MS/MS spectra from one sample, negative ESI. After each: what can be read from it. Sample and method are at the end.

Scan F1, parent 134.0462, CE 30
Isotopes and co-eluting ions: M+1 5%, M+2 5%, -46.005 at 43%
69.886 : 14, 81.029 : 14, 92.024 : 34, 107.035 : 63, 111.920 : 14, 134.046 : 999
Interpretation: The ion is C5H4N5-. Retention time: 1293 s.

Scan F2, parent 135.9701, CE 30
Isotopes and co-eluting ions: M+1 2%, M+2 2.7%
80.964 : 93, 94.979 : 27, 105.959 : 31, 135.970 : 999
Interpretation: Main product ions: 105.959 CNO3S-, 80.964 HO3S-. C2H2NO4S-; most likely C2H3NO4S as [M-H]-. No structure assigned. Retention time: 1314 s.
Possible structures for C2H3NO4S [M-H]- (probability): isocyanatomethanesulfonic acid, O=C=NCS(=O)(=O)O 0.19 | O=C1COS(=O)(=O)N1 (in silico) 0.05 | not listed 0.76

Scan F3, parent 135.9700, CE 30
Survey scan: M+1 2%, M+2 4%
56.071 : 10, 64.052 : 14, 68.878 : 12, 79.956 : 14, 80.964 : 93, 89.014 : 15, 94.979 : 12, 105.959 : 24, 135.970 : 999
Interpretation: C2H2NO4S-; most likely C2H3NO4S as [M-H]-. No structure assigned. Retention time: 1322 s.
Possible structures for C2H3NO4S [M-H]- (probability): isocyanatomethanesulfonic acid, O=C=NCS(=O)(=O)O 0.19 | O=C1COS(=O)(=O)N1 (in silico) 0.05 | not listed 0.76

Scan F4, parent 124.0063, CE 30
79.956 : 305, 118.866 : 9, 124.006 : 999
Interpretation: Taurine, NCCS(=O)(=O)O; C2H7NO3S, [M-H]-. No standard was run. Retention time: 1347 s.
Possible structures for C2H7NO3S [M-H]- (probability): Taurine, NCCS(=O)(=O)O 0.93 | not listed 0.07

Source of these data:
Organism: Mus musculus
MS platform: Thermo Q Exactive HF-X Orbitrap
Study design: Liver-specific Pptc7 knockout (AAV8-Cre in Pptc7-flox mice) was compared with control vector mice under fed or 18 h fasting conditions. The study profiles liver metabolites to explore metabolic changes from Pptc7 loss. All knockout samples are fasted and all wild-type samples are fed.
Sample metadata: extract: acetonitrile/methanol/water 4/4/2; treatment: fed (control); material: Liver; genotype: wild type; method: HILIC negative mode
Title: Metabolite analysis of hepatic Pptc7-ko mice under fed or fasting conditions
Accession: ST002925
